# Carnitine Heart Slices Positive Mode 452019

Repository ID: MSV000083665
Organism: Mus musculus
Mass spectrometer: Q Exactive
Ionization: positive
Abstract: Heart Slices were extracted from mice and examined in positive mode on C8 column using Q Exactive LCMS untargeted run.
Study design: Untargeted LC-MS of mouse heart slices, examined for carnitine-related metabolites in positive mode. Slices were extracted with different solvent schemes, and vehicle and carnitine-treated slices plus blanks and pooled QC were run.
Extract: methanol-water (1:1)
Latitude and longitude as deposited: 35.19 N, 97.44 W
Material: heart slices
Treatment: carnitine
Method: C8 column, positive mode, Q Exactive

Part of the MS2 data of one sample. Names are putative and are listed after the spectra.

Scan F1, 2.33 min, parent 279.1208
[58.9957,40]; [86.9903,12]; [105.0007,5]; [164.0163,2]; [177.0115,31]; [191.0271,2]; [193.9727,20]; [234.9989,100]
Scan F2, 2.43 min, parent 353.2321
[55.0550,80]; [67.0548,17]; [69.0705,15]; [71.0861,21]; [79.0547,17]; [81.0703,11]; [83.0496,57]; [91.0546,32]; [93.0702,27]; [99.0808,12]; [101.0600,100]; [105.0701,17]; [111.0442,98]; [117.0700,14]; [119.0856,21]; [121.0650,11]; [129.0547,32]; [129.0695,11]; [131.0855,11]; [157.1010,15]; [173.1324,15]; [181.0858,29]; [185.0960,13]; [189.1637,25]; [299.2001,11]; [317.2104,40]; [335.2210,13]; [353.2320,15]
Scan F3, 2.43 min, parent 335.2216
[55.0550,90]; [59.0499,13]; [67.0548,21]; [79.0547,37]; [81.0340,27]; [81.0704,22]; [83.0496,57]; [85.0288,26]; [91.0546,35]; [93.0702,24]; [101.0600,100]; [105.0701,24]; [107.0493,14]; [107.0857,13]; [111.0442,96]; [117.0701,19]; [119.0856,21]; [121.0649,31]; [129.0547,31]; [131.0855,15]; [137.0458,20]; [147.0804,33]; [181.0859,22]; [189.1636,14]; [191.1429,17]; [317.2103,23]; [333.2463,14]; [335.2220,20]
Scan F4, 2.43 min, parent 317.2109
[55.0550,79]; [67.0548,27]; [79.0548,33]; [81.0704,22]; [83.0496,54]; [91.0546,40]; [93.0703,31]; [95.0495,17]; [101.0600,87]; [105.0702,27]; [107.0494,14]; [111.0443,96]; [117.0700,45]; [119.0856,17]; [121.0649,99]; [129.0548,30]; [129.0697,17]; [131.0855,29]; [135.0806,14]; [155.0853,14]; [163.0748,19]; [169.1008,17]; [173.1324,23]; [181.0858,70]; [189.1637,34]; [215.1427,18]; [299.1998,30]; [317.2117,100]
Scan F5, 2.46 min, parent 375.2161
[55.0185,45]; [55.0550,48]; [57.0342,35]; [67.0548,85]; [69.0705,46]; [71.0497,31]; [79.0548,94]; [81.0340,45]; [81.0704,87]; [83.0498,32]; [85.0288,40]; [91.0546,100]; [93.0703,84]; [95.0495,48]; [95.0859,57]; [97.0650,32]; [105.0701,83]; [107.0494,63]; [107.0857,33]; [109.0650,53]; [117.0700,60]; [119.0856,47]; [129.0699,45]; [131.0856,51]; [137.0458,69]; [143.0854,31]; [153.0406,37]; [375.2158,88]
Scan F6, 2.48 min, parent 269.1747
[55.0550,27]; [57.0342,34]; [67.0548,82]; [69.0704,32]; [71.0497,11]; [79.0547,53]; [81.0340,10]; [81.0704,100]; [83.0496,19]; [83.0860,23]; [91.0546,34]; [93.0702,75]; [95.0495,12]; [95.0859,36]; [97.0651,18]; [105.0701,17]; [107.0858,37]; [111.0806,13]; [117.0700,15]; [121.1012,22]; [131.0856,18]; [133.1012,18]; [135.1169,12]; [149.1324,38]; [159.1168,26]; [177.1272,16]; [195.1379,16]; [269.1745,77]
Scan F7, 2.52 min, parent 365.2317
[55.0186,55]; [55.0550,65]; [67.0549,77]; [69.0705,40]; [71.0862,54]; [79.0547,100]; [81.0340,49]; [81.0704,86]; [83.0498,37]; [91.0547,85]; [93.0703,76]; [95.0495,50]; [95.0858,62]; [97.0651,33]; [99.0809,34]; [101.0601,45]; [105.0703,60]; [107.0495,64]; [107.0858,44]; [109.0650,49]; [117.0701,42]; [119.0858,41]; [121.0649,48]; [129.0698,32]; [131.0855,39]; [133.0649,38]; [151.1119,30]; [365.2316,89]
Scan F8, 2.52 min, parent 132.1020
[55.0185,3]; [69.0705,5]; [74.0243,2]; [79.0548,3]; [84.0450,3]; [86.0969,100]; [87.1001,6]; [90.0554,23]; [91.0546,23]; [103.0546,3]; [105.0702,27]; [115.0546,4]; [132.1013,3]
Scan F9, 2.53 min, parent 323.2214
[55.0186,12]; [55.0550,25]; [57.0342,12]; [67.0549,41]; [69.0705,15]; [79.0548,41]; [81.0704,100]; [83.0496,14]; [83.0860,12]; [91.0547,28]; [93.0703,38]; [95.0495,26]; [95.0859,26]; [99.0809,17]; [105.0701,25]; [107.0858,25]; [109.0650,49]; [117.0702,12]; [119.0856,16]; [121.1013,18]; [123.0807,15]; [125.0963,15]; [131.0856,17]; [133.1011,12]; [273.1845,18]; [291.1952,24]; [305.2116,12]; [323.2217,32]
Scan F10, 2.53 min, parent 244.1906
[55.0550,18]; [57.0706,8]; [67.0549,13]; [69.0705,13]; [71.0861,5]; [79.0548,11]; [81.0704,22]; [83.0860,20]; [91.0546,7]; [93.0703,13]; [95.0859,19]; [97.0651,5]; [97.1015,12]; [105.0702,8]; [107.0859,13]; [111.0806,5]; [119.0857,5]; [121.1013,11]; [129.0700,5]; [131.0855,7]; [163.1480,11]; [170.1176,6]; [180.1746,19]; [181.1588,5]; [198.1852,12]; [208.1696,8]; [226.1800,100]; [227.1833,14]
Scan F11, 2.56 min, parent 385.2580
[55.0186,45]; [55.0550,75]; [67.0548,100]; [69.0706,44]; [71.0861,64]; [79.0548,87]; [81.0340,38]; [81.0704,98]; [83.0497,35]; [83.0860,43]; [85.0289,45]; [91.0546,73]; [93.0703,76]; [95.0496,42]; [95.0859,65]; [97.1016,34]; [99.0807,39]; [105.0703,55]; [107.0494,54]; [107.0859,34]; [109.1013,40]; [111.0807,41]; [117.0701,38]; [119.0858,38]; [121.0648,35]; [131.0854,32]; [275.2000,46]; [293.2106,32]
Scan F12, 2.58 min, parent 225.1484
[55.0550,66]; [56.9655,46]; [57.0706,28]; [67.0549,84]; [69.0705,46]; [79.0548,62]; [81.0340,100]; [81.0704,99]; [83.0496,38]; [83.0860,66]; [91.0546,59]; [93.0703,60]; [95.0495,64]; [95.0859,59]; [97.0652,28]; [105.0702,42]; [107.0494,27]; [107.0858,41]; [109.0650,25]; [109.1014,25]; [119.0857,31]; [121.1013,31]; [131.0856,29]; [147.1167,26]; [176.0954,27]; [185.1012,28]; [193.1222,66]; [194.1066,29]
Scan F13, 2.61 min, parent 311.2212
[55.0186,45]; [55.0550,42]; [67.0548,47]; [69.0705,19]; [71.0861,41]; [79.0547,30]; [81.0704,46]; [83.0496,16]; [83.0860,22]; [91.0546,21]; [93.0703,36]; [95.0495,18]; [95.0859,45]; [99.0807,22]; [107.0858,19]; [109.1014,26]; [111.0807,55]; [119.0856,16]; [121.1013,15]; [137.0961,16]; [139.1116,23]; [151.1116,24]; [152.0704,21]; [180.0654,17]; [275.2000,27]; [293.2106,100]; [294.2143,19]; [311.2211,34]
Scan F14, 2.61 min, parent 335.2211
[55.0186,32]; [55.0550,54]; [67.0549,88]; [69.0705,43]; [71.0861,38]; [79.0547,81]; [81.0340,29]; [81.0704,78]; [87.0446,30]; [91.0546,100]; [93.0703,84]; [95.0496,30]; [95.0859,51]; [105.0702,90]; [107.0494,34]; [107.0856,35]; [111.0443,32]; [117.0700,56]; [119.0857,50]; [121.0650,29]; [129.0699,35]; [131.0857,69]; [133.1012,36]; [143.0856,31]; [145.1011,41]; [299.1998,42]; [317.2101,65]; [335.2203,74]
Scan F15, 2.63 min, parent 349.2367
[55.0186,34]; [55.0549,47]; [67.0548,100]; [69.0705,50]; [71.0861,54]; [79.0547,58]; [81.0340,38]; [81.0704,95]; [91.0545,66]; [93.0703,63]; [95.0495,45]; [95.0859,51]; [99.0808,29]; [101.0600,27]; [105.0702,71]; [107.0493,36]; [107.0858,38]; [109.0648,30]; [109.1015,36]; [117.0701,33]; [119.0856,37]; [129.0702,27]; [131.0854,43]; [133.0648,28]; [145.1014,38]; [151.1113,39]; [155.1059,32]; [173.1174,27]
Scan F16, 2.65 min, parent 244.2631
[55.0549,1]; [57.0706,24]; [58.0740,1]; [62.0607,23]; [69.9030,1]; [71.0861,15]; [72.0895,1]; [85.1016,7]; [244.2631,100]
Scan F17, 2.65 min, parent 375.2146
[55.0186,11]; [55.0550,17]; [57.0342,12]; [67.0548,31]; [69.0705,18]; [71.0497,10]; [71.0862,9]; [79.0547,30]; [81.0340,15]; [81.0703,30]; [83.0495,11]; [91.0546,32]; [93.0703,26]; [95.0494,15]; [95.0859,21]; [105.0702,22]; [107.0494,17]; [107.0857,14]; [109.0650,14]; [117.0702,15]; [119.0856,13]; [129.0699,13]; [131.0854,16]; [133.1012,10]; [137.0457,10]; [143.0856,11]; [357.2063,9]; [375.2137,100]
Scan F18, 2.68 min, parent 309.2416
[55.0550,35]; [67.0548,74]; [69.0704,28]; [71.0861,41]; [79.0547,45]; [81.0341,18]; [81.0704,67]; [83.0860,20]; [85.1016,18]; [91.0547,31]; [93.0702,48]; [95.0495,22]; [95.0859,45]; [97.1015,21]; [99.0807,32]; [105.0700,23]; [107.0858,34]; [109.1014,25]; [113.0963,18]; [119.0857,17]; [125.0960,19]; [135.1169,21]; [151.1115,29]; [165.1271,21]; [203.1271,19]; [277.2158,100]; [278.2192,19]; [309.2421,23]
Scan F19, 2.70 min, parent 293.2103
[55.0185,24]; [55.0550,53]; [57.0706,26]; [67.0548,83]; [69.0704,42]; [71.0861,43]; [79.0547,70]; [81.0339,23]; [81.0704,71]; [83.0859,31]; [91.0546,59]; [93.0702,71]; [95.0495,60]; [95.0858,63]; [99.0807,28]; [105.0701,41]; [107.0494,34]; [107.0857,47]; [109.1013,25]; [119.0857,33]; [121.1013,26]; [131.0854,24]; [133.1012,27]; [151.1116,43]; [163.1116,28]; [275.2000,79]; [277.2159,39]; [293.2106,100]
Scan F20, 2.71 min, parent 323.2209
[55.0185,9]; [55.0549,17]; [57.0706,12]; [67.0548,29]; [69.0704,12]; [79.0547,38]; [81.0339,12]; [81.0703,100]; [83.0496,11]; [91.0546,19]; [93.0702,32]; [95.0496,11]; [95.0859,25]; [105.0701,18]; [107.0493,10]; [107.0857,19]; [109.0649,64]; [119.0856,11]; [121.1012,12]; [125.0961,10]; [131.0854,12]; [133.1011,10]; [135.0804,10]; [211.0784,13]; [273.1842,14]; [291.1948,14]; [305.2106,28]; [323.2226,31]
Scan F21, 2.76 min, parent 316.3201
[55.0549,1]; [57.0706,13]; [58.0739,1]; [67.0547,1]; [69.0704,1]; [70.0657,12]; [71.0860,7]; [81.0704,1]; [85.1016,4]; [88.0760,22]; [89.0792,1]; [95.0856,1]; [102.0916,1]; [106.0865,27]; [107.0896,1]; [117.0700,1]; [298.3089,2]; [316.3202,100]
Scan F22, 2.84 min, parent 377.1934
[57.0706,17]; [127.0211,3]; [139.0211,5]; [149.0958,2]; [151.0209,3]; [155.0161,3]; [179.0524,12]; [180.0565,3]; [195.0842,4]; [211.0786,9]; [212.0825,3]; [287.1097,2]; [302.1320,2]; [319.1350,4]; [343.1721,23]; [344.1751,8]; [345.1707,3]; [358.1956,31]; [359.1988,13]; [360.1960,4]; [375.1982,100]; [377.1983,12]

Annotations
F1 (279.1208): Unknown.
F2 (353.2321): Composition C20H33O5+; not identified further. Estimated probability 1.00.
Assigned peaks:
  55.0550: C4H7+
  67.0548: C5H7+
  69.0705: C5H9+
  71.0861: C5H11+
  79.0547: C6H7+
  81.0703: C6H9+
  83.0496: C5H7O+
  91.0546: C7H7+
  93.0702: C7H9+
  99.0808: C6H11O+
  101.0600: C5H9O2+
  105.0701: C8H9+
  111.0442: C6H7O2+
  117.0700: C9H9+
  119.0856: C9H11+
  121.0650: C8H9O+
  129.0547: C6H9O3+
  129.0695: C10H9+
  131.0855: C10H11+
  157.1010: C12H13+ loss of C8H20O5
  173.1324: C13H17+ loss of C7H16O5
  181.0858: C10H13O3+ loss of C10H20O2
  185.0960: C13H13O+ loss of C7H20O4
  189.1637: C14H21+ loss of C6H12O5
  299.2001: C20H27O2+ loss of 3 H2O
  317.2104: C20H29O3+ loss of 2 H2O
  335.2210: C20H31O4+ loss of H2O
  353.2320: C20H33O5+ precursor
F3 (335.2216): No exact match. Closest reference: a known compound, CCC=CCC(O)C=CC1C(O)CC2OC(=CCCCC(=O)O)CC21 ([M+H]+ 351.2166), shifted by -15.9949 (-O). Formula C20H30O4, [M+H]+. The link is tentative.
Assigned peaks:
  55.0550: C4H7+
  67.0548: C5H7+
  79.0547: C6H7+
  81.0704: C6H9+
  83.0496: C5H7O+
  91.0546: C7H7+
  93.0702: C7H9+
  101.0600: C5H9O2+
  105.0701: C8H9+
  107.0857: C8H11+
  111.0442: C6H7O2+
  117.0701: C9H9+
  119.0856: C9H11+
  121.0649: C8H9O+
  129.0547: C6H9O3+
  131.0855: C10H11+
  147.0804: C10H11O+ loss of C10H20O3
  181.0859: C10H13O3+ loss of C10H18O
  335.2220: C20H31O4+ precursor
F4 (317.2109): Composition C20H29O3+; not identified further. Estimated probability 1.00.
Assigned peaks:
  55.0550: C4H7+
  67.0548: C5H7+
  79.0548: C6H7+
  81.0704: C6H9+
  83.0496: C5H7O+
  91.0546: C7H7+
  93.0703: C7H9+
  95.0495: C6H7O+
  101.0600: C5H9O2+
  105.0702: C8H9+
  107.0494: C7H7O+
  111.0443: C6H7O2+
  117.0700: C9H9+
  119.0856: C9H11+ loss of C11H18O3
  121.0649: C8H9O+ loss of C12H20O2
  129.0548: C6H9O3+ loss of C14H20
  129.0697: C10H9+ loss of C10H20O3
  131.0855: C10H11+ loss of C10H18O3
  135.0806: C9H11O+ loss of C11H18O2
  155.0853: C12H11+ loss of C8H18O3
  163.0748: C10H11O2+ loss of C10H18O
  169.1008: C13H13+ loss of C7H16O3
  173.1324: C13H17+ loss of C7H12O3
  181.0858: C10H13O3+ loss of C10H16
  189.1637: C14H21+ loss of C6H8O3
  215.1427: C15H19O+ loss of C5H10O2
  299.1998: C20H27O2+ loss of H2O
  317.2117: C20H29O3+ precursor
F5 (375.2161): Composition C22H31O5+; not identified further. Estimated probability 0.99.
Assigned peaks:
  55.0185: C3H3O+
  55.0550: C4H7+
  57.0342: C3H5O+
  67.0548: C5H7+
  69.0705: C5H9+
  71.0497: C4H7O+
  79.0548: C6H7+
  81.0340: C5H5O+
  81.0704: C6H9+
  83.0498: C5H7O+
  85.0288: C4H5O2+
  91.0546: C7H7+
  93.0703: C7H9+
  95.0495: C6H7O+
  95.0859: C7H11+
  97.0650: C6H9O+
  105.0701: C8H9+
  107.0494: C7H7O+
  107.0857: C8H11+
  109.0650: C7H9O+
  117.0700: C9H9+
  119.0856: C9H11+
  129.0699: C10H9+
  131.0856: C10H11+
  143.0854: C11H11+
  375.2158: C22H31O5+ precursor
F6 (269.1747): Composition C15H25O4+; not identified further.
Assigned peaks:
  55.0550: C4H7+
  57.0342: C3H5O+
  67.0548: C5H7+
  69.0704: C5H9+
  71.0497: C4H7O+ loss of C11H18O3
  79.0547: C6H7+ loss of C9H18O4
  81.0340: C5H5O+ loss of C10H20O3
  81.0704: C6H9+ loss of C9H16O4
  83.0496: C5H7O+ loss of C10H18O3
  83.0860: C6H11+ loss of C9H14O4
  91.0546: C7H7+ loss of C8H18O4
  93.0702: C7H9+ loss of C8H16O4
  95.0495: C6H7O+ loss of C9H18O3
  95.0859: C7H11+ loss of C8H14O4
  97.0651: C6H9O+ loss of C9H16O3
  105.0701: C8H9+ loss of C7H16O4
  107.0858: C8H11+ loss of C7H14O4
  111.0806: C7H11O+ loss of C8H14O3
  117.0700: C9H9+ loss of C6H16O4
  121.1012: C9H13+ loss of C6H12O4
  131.0856: C10H11+ loss of C5H14O4
  133.1012: C10H13+ loss of C5H12O4
  135.1169: C10H15+ loss of C5H10O4
  149.1324: C11H17+ loss of C4H8O4
  159.1168: C12H15+ loss of C3H10O4
  177.1272: C12H17O+ loss of C3H8O3
  195.1379: C12H19O2+ loss of C3H6O2
  269.1745: C15H25O4+ precursor
F7 (365.2317): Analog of 4-acetyloxy-8-(3-oxo-2-pent-2-enylcyclopenten-1-yl)octanoic acid (CCC=CCC1=C(CCCCC(CCC(=O)O)OC(C)=O)CCC1=O); mass difference +14.0157, +CH2. Formula C21H32O5, [M+H]+. The formula is firmer than the structure.
Assigned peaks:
  55.0186: C3H3O+
  55.0550: C4H7+
  67.0549: C5H7+
  69.0705: C5H9+
  79.0547: C6H7+
  81.0704: C6H9+
  83.0498: C5H7O+
  91.0547: C7H7+
  93.0703: C7H9+
  95.0495: C6H7O+
  95.0858: C7H11+
  97.0651: C6H9O+
  99.0809: C6H11O+
  105.0703: C8H9+
  107.0495: C7H7O+
  107.0858: C8H11+
  109.0650: C7H9O+
  117.0701: C9H9+
  119.0858: C9H11+
  121.0649: C8H9O+
  129.0698: C10H9+
  131.0855: C10H11+
  133.0649: C9H9O+
  365.2316: C21H33O5+ precursor
F8 (132.1020): Ion C6H14NO2+, likely [M+H]+ of C6H13NO2; structure open. Class: Carboxylic acids and derivatives. Estimated probability 0.97.
Candidates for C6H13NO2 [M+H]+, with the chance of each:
  Leucine, CC(C)CC(N)C(=O)O: 15%
  Isoleucine, CCC(C)C(N)C(=O)O: 4%
  Norleucine, CCCCC(N)C(=O)O: 4%
  something else: 77%
Assigned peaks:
  69.0705: C5H9+ loss of CH5NO2
  86.0969: C5H12N+ loss of CH2O2
  90.0554: C3H8NO2+ loss of C3H6
  132.1013: C6H14NO2+ precursor
F9 (323.2214): Composition C19H31O4+; not identified further. Estimated probability 1.00.
Assigned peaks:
  55.0186: C3H3O+
  55.0550: C4H7+
  57.0342: C3H5O+
  67.0549: C5H7+
  69.0705: C5H9+
  79.0548: C6H7+
  81.0704: C6H9+
  83.0496: C5H7O+
  83.0860: C6H11+
  91.0547: C7H7+
  93.0703: C7H9+
  95.0495: C6H7O+
  95.0859: C7H11+
  99.0809: C6H11O+
  105.0701: C8H9+
  107.0858: C8H11+
  109.0650: C7H9O+
  117.0702: C9H9+
  119.0856: C9H11+
  121.1013: C9H13+
  123.0807: C8H11O+
  125.0963: C8H13O+ loss of C11H18O3
  131.0856: C10H11+ loss of C9H20O4
  133.1011: C10H13+ loss of C9H18O4
  273.1845: C18H25O2+ loss of CH6O2
  291.1952: C18H27O3+ loss of CH4O
  305.2116: C19H29O3+ loss of H2O
  323.2217: C19H31O4+ precursor
F10 (244.1906): Ion C13H26NO3+, likely [M+H]+ of C13H25NO3; structure open. Class: Fatty Acyls. Estimated probability 0.95.
Candidates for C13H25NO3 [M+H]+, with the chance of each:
  13-amino-13-oxotridecanoic acid, NC(=O)CCCCCCCCCCCC(=O)O (in silico): 21%
  something else: 79%
Assigned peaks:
  55.0550: C4H7+ loss of C9H19NO3
  57.0706: C4H9+ loss of C9H17NO3
  67.0549: C5H7+ loss of C8H19NO3
  69.0705: C5H9+ loss of C8H17NO3
  71.0861: C5H11+ loss of C8H15NO3
  79.0548: C6H7+ loss of C7H19NO3
  81.0704: C6H9+ loss of C7H17NO3
  83.0860: C6H11+ loss of C7H15NO3
  91.0546: C7H7+ loss of C6H19NO3
  93.0703: C7H9+ loss of C6H17NO3
  95.0859: C7H11+ loss of C6H15NO3
  97.0651: C6H9O+ loss of C7H17NO2
  97.1015: C7H13+ loss of C6H13NO3
  105.0702: C8H9+ loss of C5H17NO3
  107.0859: C8H11+ loss of C5H15NO3
  111.0806: C7H11O+ loss of C6H15NO2
  119.0857: C9H11+ loss of C4H15NO3
  121.1013: C9H13+ loss of C4H13NO3
  129.0700: C10H9+ loss of C3H17NO3
  131.0855: C10H11+ loss of C3H15NO3
  163.1480: C12H19+ loss of CH7NO3
  170.1176: C9H16NO2+ loss of C4H10O
  180.1746: C12H22N+ loss of CH2O2 + H2O
  181.1588: C12H21O+ loss of CH5NO2
  198.1852: C12H24NO+ loss of CH2O2
  208.1696: C13H22NO+ loss of 2 H2O
  226.1800: C13H24NO2+ loss of H2O
F11 (385.2580): Best ion formula, uncertain: C21H37O6+.
Assigned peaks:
  55.0186: C3H3O+
  55.0550: C4H7+
  67.0548: C5H7+
  69.0706: C5H9+
  71.0861: C5H11+
  79.0548: C6H7+
  81.0340: C5H5O+
  81.0704: C6H9+
  83.0497: C5H7O+
  83.0860: C6H11+
  85.0289: C4H5O2+
  91.0546: C7H7+
  93.0703: C7H9+
  95.0496: C6H7O+
  95.0859: C7H11+
  97.1016: C7H13+
  99.0807: C6H11O+
  105.0703: C8H9+
  107.0494: C7H7O+
  107.0859: C8H11+
  109.1013: C8H13+
  111.0807: C7H11O+
  117.0701: C9H9+
  119.0858: C9H11+
  121.0648: C8H9O+
  131.0854: C10H11+
  275.2000: C18H27O2+ loss of C3H10O4
  293.2106: C18H29O3+ loss of C3H8O3
F12 (225.1484): Ion C13H21O3+, likely [M+H]+ of C13H20O3; structure open. Class: Fatty Acyls.
Candidates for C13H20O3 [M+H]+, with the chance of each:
  methyl 8-(furan-2-yl)octanoate, COC(=O)CCCCCCCc1ccco1: 36%
  Methyl jasmonate, CCC=CCC1C(=O)CCC1CC(=O)OC: 3%
  something else: 61%
Assigned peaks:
  55.0550: C4H7+ loss of C9H14O3
  57.0706: C4H9+ loss of C9H12O3
  67.0549: C5H7+ loss of C8H14O3
  69.0705: C5H9+ loss of C8H12O3
  79.0548: C6H7+ loss of C7H14O3
  81.0340: C5H5O+ loss of C8H16O2
  81.0704: C6H9+ loss of C7H12O3
  83.0496: C5H7O+ loss of C8H14O2
  83.0860: C6H11+ loss of C7H10O3
  91.0546: C7H7+ loss of C6H14O3
  93.0703: C7H9+ loss of C6H12O3
  95.0495: C6H7O+ loss of C7H14O2
  95.0859: C7H11+ loss of C6H10O3
  97.0652: C6H9O+ loss of C7H12O2
  105.0702: C8H9+ loss of C5H12O3
  107.0494: C7H7O+ loss of C6H14O2
  107.0858: C8H11+ loss of C5H10O3
  109.0650: C7H9O+ loss of C6H12O2
  109.1014: C8H13+ loss of C5H8O3
  119.0857: C9H11+ loss of C4H10O3
  121.1013: C9H13+ loss of C4H8O3
  131.0856: C10H11+ loss of C3H10O3
  147.1167: C11H15+ loss of C2H6O3
  193.1222: C12H17O2+ loss of CH4O
F13 (311.2212): Composition C18H31O4+; not identified further.
Assigned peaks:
  55.0186: C3H3O+
  55.0550: C4H7+
  67.0548: C5H7+
  69.0705: C5H9+
  71.0861: C5H11+
  79.0547: C6H7+
  81.0704: C6H9+
  83.0496: C5H7O+
  83.0860: C6H11+
  91.0546: C7H7+
  93.0703: C7H9+
  95.0495: C6H7O+
  95.0859: C7H11+
  99.0807: C6H11O+
  107.0858: C8H11+
  109.1014: C8H13+
  111.0807: C7H11O+
  119.0856: C9H11+ loss of C9H20O4
  121.1013: C9H13+ loss of C9H18O4
  137.0961: C9H13O+ loss of C9H18O3
  139.1116: C9H15O+ loss of C9H16O3
  151.1116: C10H15O+ loss of C8H16O3
  275.2000: C18H27O2+ loss of 2 H2O
  293.2106: C18H29O3+ loss of H2O
  311.2211: C18H31O4+ precursor
F14 (335.2211): Unassigned.
F15 (349.2367): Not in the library, but it fragments like 4-acetyloxy-8-(3-oxo-2-pent-2-enylcyclopenten-1-yl)octanoic acid (CCC=CCC1=C(CCCCC(CCC(=O)O)OC(C)=O)CCC1=O) offset by -1.9793 = +CH2 -O. So [M+H]+ of C21H32O4. The link is tentative.
Assigned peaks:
  55.0186: C3H3O+
  55.0549: C4H7+
  67.0548: C5H7+
  69.0705: C5H9+
  79.0547: C6H7+
  81.0704: C6H9+
  91.0545: C7H7+
  93.0703: C7H9+
  95.0495: C6H7O+
  95.0859: C7H11+
  105.0702: C8H9+
  107.0493: C7H7O+
  107.0858: C8H11+
  109.0648: C7H9O+
  117.0701: C9H9+
  119.0856: C9H11+
  129.0702: C10H9+
  131.0854: C10H11+
  133.0648: C9H9O+
  145.1014: C11H13+
F16 (244.2631): Composition C15H34NO+; not identified further. Estimated probability 1.00.
Assigned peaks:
  57.0706: C4H9+ loss of C11H25NO
  62.0607: C2H8NO+ loss of C13H26
  71.0861: C5H11+ loss of C10H23NO
  85.1016: C6H13+ loss of C9H21NO
  244.2631: C15H34NO+ precursor
F17 (375.2146): Not annotated.
F18 (309.2416): Composition C19H33O3+; not identified further. Class: Fatty Acyls. Estimated probability 1.00.
Assigned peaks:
  55.0550: C4H7+
  67.0548: C5H7+
  69.0704: C5H9+
  71.0861: C5H11+
  79.0547: C6H7+
  81.0341: C5H5O+
  81.0704: C6H9+
  83.0860: C6H11+
  85.1016: C6H13+
  91.0547: C7H7+
  93.0702: C7H9+
  95.0495: C6H7O+
  95.0859: C7H11+
  97.1015: C7H13+
  99.0807: C6H11O+
  105.0700: C8H9+
  107.0858: C8H11+
  109.1014: C8H13+
  113.0963: C7H13O+ loss of C12H20O2
  119.0857: C9H11+ loss of C10H22O3
  125.0960: C8H13O+ loss of C11H20O2
  135.1169: C10H15+ loss of C9H18O3
  151.1115: C10H15O+ loss of C9H18O2
  165.1271: C11H17O+ loss of C8H16O2
  277.2158: C18H29O2+ loss of CH4O
  309.2421: C19H33O3+ precursor
F19 (293.2103): Ion C18H29O3+, likely [M+H]+ of C18H28O3; structure open. Class: Fatty Acyls. Estimated probability 0.79.
Assigned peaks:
  55.0185: C3H3O+
  55.0550: C4H7+
  57.0706: C4H9+
  67.0548: C5H7+
  69.0704: C5H9+
  71.0861: C5H11+
  79.0547: C6H7+
  81.0339: C5H5O+
  81.0704: C6H9+
  83.0859: C6H11+
  91.0546: C7H7+
  93.0702: C7H9+
  95.0495: C6H7O+ loss of C12H22O2
  95.0858: C7H11+ loss of C11H18O3
  99.0807: C6H11O+ loss of C12H18O2
  105.0701: C8H9+ loss of C10H20O3
  107.0494: C7H7O+ loss of C11H22O2
  107.0857: C8H11+ loss of C10H18O3
  109.1013: C8H13+ loss of C10H16O3
  119.0857: C9H11+ loss of C9H18O3
  121.1013: C9H13+ loss of C9H16O3
  131.0854: C10H11+ loss of C8H18O3
  133.1012: C10H13+ loss of C8H16O3
  151.1116: C10H15O+ loss of C8H14O2
  163.1116: C11H15O+ loss of C7H14O2
  275.2000: C18H27O2+ loss of H2O
  293.2106: C18H29O3+ precursor
F20 (323.2209): Composition C19H31O4+; not identified further. Estimated probability 1.00.
Assigned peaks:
  55.0185: C3H3O+
  55.0549: C4H7+
  57.0706: C4H9+
  67.0548: C5H7+
  69.0704: C5H9+
  79.0547: C6H7+
  81.0339: C5H5O+
  81.0703: C6H9+
  83.0496: C5H7O+
  91.0546: C7H7+
  93.0702: C7H9+
  95.0496: C6H7O+
  95.0859: C7H11+
  105.0701: C8H9+
  107.0493: C7H7O+
  107.0857: C8H11+
  109.0649: C7H9O+
  119.0856: C9H11+
  121.1012: C9H13+
  125.0961: C8H13O+ loss of C11H18O3
  131.0854: C10H11+ loss of C9H20O4
  133.1011: C10H13+ loss of C9H18O4
  135.0804: C9H11O+ loss of C10H20O3
  291.1948: C18H27O3+ loss of CH4O
  305.2106: C19H29O3+ loss of H2O
  323.2226: C19H31O4+ precursor
F21 (316.3201): Composition C19H42NO2+; not identified further.
Assigned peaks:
  57.0706: C4H9+
  71.0860: C5H11+
  81.0704: C6H9+
  85.1016: C6H13+
  316.3202: C19H42NO2+ precursor
F22 (377.1934): No annotation.
